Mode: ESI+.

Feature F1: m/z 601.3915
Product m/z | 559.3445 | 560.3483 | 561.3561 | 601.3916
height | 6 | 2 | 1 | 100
ann | C27H52NaO10+ (loss of C3H6) | - | - | precursor
Result: Likely formula C30H58O10 ([M+Na]+, ion C30H58NaO10+). Class: Organooxygen compounds. Another ion of the same compound would help confirm this. Confidence 0.91. RT 1134 s.

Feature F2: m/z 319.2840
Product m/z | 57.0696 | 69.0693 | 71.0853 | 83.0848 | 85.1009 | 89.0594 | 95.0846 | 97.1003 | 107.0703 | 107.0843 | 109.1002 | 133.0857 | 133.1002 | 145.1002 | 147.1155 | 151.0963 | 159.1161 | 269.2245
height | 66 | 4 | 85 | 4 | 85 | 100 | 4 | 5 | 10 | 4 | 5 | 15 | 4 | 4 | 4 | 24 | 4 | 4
ann | C4H9+ | - | C5H11+ | - | C6H13+ | - | - | C7H13+ | C4H11O3+ | - | - | - | - | - | - | C6H15O4+ | - | -
Result: Neutral formula C18H38O4 ([M+H]+); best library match Triethylene Glycol Monododecyl Ether, SMILES CCCCCCCCCCCCOCCOCCOCCO. Branching and double-bond position are not determined by this spectrum. RT 1146 s.

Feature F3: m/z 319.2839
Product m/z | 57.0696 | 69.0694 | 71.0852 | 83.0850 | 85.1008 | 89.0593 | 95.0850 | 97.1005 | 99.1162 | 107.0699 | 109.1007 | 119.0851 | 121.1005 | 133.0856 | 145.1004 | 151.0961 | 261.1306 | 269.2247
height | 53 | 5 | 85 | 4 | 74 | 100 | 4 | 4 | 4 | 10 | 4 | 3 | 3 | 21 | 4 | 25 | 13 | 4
ann | C4H9+ | - | C5H11+ | - | C6H13+ | - | - | C7H13+ | C7H15+ | C4H11O3+ | - | - | - | - | - | C6H15O4+ | - | -
Result: Neutral formula C18H38O4 ([M+H]+); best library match Triethylene Glycol Monododecyl Ether, SMILES CCCCCCCCCCCCOCCOCCOCCO. The spectrum does not place double bonds or branches. RT 1147 s.

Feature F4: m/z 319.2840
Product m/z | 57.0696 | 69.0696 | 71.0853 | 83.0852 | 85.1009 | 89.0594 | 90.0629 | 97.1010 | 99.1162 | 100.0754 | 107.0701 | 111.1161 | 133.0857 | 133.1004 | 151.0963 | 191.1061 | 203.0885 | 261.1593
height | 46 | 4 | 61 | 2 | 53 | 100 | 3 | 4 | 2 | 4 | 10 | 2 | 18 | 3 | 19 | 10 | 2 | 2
ann | C4H9+ | - | C5H11+ | - | C6H13+ | - | - | C7H13+ | C7H15+ | - | C4H11O3+ | - | - | - | C6H15O4+ | - | - | -
Result: [M+H]+, C18H38O4, CCCCCCCCCCCCOCCOCCOCCO, Triethylene Glycol Monododecyl Ether [level 2] Branching and double-bond position are not determined by this spectrum. RT 1157 s.

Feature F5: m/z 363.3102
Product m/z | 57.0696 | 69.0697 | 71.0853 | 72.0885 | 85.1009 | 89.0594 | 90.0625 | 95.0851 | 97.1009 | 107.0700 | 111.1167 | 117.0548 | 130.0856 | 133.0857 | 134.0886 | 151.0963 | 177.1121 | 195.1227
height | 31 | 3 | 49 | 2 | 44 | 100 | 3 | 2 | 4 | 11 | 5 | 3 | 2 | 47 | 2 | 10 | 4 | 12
ann | C4H9+ | C5H9+ | C5H11+ | - | C6H13+ | - | - | - | C7H13+ | C4H11O3+ | C8H15+ | - | - | - | - | C6H15O4+ | - | C8H19O5+
Result: 3,6,9,12-Tetraoxatetracosan-1-ol, C20H42O5, [M+H]+, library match (level 2). SMILES CCCCCCCCCCCCOCCOCCOCCOCCO Branching and double-bond position are not determined by this spectrum. RT 1159 s.

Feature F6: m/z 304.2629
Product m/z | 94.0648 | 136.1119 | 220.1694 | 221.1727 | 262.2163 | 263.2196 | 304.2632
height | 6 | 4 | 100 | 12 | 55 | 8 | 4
ann | C6H8N+ | C9H14N+ | C14H22NO+ (loss of C6H12) | - | C17H28NO+ (loss of C3H6) | - | precursor
Result: Likely formula C20H33NO ([M+H]+, ion C20H34NO+). Class: Benzene and substituted derivatives. Confidence 0.99. RT 1162 s.
Chance of each structure for C20H33NO [M+H]+: CCCCCCCC(=O)Nc1c(C(C)C)cccc1C(C)C (in silico) 0.16 | none of these 0.84

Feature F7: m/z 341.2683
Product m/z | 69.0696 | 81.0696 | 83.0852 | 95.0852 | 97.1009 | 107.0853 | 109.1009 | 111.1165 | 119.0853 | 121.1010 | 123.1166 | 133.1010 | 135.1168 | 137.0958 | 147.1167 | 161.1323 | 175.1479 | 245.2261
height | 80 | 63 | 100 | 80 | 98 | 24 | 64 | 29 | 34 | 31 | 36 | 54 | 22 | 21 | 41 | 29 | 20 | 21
ann | C5H9+ | C6H9+ | C6H11+ | C7H11+ | C7H13+ | C8H11+ | C8H13+ | C8H15+ | C9H11+ | C9H13+ | C9H15+ | C10H13+ | C10H15+ | C9H13O+ | C11H15+ | C12H17+ | C13H19+ | C18H29+ (loss of C2H8O4)
Result: Ion formula C20H37O4+; adduct and structure open. Class: Fatty Acyls. Confidence 1.00. RT 1204 s.

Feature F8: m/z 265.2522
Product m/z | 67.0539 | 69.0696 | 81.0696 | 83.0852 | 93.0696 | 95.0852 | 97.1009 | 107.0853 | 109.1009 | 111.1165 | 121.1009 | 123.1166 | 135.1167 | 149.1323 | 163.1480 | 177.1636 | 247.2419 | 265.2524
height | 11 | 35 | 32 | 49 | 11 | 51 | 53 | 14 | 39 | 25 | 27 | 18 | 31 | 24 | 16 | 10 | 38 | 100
ann | C5H7+ | C5H9+ | C6H9+ | C6H11+ | C7H9+ | C7H11+ | C7H13+ | C8H11+ | C8H13+ | C8H15+ | C9H13+ | C9H15+ | C10H15+ | C11H17+ | C12H19+ | C13H21+ (loss of C5H12O) | C18H31+ (loss of H2O) | precursor
Result: Ion formula C18H33O+; adduct and structure open. Class: Fatty Acyls. Confidence 1.00. RT 1240 s.

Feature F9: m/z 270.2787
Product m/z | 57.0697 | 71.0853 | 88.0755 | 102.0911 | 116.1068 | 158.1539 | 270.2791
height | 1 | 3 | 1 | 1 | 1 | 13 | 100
ann | C4H9+ | C5H11+ | C4H10NO+ | C5H12NO+ | C6H14NO+ | C9H20NO+ | precursor
Result: Likely formula C17H35NO ([M+H]+, ion C17H36NO+). Confidence 0.95. RT 1247 s.
Chance of each structure for C17H35NO [M+H]+: N,N-bis(2-ethylhexyl)formamide, CCCCC(CC)CN(C=O)CC(CC)CCCC 0.28 | N,N-dioctylformamide, CCCCCCCCN(C=O)CCCCCCCC 0.06 | N-octylnonanamide, CCCCCCCCNC(=O)CCCCCCCC 0.04 | none of these 0.62

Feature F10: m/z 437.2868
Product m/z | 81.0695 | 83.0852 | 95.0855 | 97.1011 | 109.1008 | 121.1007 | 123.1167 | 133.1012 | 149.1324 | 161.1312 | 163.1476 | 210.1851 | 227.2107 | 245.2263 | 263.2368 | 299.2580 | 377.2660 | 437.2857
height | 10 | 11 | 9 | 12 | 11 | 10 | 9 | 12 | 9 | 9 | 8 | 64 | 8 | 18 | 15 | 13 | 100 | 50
ann | C6H9+ | C6H11+ | C7H11+ | C7H13+ | C8H13+ | C9H13+ | C9H15+ | C10H13+ | C11H17+ | C12H17+ | C12H19+ | - | - | C18H29+ | C18H31O+ | C18H35O3+ | C21H38NaO4+ (loss of C2H4O2) | precursor
Result: Likely formula C23H42O6 ([M+Na]+, ion C23H42NaO6+). Confidence 0.94. RT 1257 s.

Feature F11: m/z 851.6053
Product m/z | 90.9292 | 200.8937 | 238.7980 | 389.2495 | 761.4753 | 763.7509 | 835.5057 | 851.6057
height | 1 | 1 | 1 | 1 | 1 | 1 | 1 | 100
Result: Unknown. RT 1269 s.

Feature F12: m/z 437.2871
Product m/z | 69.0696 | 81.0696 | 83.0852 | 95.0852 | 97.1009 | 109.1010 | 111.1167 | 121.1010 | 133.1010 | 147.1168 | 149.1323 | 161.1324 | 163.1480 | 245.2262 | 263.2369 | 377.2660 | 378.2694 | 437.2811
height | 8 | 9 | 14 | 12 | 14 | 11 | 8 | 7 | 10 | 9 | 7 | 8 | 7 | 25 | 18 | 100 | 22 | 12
ann | C5H9+ | C6H9+ | C6H11+ | C7H11+ | C7H13+ | C8H13+ | C8H15+ | C9H13+ | C10H13+ | C11H15+ | C11H17+ | C12H17+ | C12H19+ | C18H29+ | C18H31O+ | C21H38NaO4+ (loss of C2H4O2) | - | -
Result: Likely formula C23H42O6 ([M+Na]+, ion C23H42NaO6+). Confidence 0.95. RT 1271 s.

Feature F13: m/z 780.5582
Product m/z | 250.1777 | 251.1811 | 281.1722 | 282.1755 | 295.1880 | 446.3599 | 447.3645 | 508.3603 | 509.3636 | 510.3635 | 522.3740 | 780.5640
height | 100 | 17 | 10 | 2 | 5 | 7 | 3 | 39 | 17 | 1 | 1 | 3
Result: No annotation. RT 1273 s.

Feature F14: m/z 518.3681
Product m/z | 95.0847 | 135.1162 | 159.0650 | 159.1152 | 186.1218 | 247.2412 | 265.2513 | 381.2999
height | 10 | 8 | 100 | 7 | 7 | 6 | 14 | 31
ann | C7H11+ | C10H15+ | C7H11O4+ | - | - | C18H31+ | C18H33O+ | C23H41O4+
Result: Likely formula C27H48O8 ([M+NH4]+, ion C27H52NO8+). Confidence 0.98. RT 1286 s.
Chance of each structure for C27H48O8 [M+NH4]+: 2,3-diacetyloxypropyl 12-acetyloxyoctadecanoate, CCCCCCC(CCCCCCCCCCC(=O)OCC(COC(C)=O)OC(C)=O)OC(C)=O 0.45 | 1,3-diacetyloxypropan-2-yl 12-acetyloxyoctadecanoate, CCCCCCC(CCCCCCCCCCC(=O)OC(COC(C)=O)COC(C)=O)OC(C)=O 0.07 | CCCCCCCC(CCCCCCCCCC(=O)OCC(COC(C)=O)OC(C)=O)OC(C)=O 0.06 | 2,3-diacetyloxypropyl 9-acetyloxyoctadecanoate, CCCCCCCCCC(CCCCCCCC(=O)OCC(COC(C)=O)OC(C)=O)OC(C)=O 0.04 | 1,3-diacetyloxypropan-2-yl 10-acetyloxyoctadecanoate, CCCCCCCCC(CCCCCCCCC(=O)OC(COC(C)=O)COC(C)=O)OC(C)=O 0.03 | none of these 0.35

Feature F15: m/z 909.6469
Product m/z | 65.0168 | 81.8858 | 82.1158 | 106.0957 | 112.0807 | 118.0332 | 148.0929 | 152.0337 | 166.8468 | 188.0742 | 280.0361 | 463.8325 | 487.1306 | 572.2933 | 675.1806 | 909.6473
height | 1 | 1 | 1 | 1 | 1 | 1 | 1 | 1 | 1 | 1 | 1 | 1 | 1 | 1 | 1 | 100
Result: No confident match or formula. RT 1287 s.

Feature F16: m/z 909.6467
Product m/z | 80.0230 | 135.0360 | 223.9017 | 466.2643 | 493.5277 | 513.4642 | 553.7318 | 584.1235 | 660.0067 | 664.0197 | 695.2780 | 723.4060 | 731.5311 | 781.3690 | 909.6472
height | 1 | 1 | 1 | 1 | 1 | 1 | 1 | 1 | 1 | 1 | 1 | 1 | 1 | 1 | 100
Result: Unassigned. RT 1288 s.

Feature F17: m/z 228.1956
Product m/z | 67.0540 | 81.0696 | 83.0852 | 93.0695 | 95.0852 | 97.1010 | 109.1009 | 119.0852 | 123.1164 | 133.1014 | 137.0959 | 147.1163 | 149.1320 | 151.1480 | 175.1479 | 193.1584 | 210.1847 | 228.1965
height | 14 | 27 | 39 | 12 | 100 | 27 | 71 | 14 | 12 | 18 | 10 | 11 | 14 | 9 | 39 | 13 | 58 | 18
ann | C5H7+ | C6H9+ | C6H11+ | C7H9+ | C7H11+ | C7H13+ | C8H13+ | C9H11+ | C9H15+ | C10H13+ (loss of C3H13NO2) | - | C11H15+ (loss of C2H11NO2) | C11H17+ (loss of C2H9NO2) | C11H19+ (loss of C2H7NO2) | C13H19+ (loss of 2 H2O + NH3) | C13H21O+ (loss of H2O + NH3) | C13H24NO+ (loss of H2O) | precursor
Result: Ion formula C13H26NO2+; adduct and structure open. Confidence 1.00. RT 1299 s.

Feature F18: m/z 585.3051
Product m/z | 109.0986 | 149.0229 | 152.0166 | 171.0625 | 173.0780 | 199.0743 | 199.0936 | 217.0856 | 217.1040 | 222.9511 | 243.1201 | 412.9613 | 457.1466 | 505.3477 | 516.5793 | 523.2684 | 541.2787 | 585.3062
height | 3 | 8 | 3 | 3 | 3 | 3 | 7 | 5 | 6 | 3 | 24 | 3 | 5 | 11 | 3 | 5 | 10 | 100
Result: Not annotated. RT 1318 s.

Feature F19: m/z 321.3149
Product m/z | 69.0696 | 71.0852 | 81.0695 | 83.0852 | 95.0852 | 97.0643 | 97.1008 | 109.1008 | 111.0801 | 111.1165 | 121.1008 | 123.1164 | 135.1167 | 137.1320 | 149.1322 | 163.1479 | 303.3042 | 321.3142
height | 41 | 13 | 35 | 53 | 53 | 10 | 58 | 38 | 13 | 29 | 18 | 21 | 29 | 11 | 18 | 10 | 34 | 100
ann | C5H9+ | C5H11+ | C6H9+ | C6H11+ | C7H11+ | C6H9O+ | C7H13+ | C8H13+ | C7H11O+ | C8H15+ | C9H13+ | C9H15+ | C10H15+ | C10H17+ | C11H17+ | C12H19+ | C22H39+ (loss of H2O) | precursor
Result: Ion formula C22H41O+; adduct and structure open. Class: Fatty Acyls. Confidence 1.00. RT 1329 s.

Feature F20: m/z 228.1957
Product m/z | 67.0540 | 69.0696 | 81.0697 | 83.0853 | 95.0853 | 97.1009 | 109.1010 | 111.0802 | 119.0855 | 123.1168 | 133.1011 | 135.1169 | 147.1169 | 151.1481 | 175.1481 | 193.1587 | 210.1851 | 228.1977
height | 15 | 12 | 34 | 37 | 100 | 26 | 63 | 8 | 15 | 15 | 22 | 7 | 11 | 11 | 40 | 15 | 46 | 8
ann | C5H7+ | C5H9+ | C6H9+ | C6H11+ | C7H11+ | C7H13+ | C8H13+ | C7H11O+ | C9H11+ | C9H15+ | C10H13+ (loss of C3H13NO2) | C10H15+ (loss of C3H11NO2) | C11H15+ (loss of C2H11NO2) | C11H19+ (loss of C2H7NO2) | C13H19+ (loss of 2 H2O + NH3) | C13H21O+ (loss of H2O + NH3) | C13H24NO+ (loss of H2O) | precursor
Result: Ion formula C13H26NO2+; adduct and structure open. Class: Fatty Acyls. Confidence 1.00. RT 1339 s.

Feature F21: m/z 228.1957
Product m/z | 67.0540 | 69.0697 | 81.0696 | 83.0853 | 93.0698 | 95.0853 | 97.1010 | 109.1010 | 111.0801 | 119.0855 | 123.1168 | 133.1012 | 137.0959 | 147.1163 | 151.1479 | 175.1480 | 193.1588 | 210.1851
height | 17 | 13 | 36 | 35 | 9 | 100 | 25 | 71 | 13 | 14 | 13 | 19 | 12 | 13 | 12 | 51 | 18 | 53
ann | C5H7+ | C5H9+ | C6H9+ | C6H11+ | C7H9+ | C7H11+ | C7H13+ | C8H13+ | C7H11O+ | C9H11+ | C9H15+ | C10H13+ (loss of C3H13NO2) | - | C11H15+ (loss of C2H11NO2) | C11H19+ (loss of C2H7NO2) | C13H19+ (loss of 2 H2O + NH3) | C13H21O+ (loss of H2O + NH3) | C13H24NO+ (loss of H2O)
Result: Ion formula C13H26NO2+; adduct and structure open. Class: Fatty Acyls. Confidence 1.00. RT 1341 s.

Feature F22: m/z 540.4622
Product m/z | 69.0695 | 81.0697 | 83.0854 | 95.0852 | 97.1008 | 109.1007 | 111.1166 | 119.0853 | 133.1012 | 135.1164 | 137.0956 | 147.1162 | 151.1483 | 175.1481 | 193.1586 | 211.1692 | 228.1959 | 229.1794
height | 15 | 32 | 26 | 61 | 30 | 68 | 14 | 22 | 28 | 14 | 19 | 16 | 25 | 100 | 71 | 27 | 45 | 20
ann | C5H9+ | C6H9+ | C6H11+ | C7H11+ | C7H13+ | C8H13+ | C8H15+ | C9H11+ | C10H13+ | C10H15+ | C9H13O+ | C11H15+ | C11H19+ | C13H19+ | C13H21O+ | C13H23O2+ | C13H26NO2+ | C13H25O3+
Result: Tentative composition C32H62NO5+. Confidence 0.76. RT 1341 s.

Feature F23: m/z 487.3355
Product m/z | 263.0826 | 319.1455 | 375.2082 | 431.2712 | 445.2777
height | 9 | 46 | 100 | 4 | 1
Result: No annotation. RT 1342 s.

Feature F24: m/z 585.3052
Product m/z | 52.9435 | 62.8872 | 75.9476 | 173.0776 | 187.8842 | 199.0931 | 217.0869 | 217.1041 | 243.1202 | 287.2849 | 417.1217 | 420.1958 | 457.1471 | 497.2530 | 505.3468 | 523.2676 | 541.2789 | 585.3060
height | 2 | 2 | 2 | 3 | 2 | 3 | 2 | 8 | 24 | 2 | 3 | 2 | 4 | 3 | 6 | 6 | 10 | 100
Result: Unknown. RT 1350 s.

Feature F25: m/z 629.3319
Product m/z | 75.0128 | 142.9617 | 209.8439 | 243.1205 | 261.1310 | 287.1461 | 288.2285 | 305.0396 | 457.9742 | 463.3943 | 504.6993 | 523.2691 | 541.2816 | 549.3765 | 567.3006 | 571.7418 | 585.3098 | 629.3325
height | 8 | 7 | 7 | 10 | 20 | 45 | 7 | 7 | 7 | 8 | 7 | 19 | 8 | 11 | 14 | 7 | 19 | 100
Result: No confident match or formula. RT 1361 s.

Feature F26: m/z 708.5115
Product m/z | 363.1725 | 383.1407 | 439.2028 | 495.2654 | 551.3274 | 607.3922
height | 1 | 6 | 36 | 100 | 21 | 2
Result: No annotation. RT 1366 s.

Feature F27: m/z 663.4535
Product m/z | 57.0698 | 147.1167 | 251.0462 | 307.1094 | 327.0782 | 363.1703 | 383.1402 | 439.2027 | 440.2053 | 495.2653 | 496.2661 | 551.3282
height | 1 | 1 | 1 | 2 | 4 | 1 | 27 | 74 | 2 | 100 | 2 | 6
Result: Unassigned. RT 1366 s.

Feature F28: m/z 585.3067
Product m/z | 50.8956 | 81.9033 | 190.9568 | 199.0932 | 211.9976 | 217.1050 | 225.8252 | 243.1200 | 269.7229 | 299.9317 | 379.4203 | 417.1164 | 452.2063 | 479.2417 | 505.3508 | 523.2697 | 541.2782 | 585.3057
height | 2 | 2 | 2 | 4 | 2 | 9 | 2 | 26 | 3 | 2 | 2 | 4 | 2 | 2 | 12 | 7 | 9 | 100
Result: No annotation. RT 1368 s.

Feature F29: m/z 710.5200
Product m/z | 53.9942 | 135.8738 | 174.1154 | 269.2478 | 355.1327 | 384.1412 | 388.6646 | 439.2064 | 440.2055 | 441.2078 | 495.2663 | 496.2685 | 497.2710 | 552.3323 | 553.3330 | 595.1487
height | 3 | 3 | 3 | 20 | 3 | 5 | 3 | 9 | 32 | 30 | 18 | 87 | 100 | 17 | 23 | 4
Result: Unknown. RT 1369 s.

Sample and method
Source given for the study: environmental samples
Mass spectrometer: Q Exactive
Preparation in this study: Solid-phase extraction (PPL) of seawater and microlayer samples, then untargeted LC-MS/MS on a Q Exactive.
Setting: seaspray mesocosm
Material: filter
Extract: solid-phase extraction (PPL)
Dataset: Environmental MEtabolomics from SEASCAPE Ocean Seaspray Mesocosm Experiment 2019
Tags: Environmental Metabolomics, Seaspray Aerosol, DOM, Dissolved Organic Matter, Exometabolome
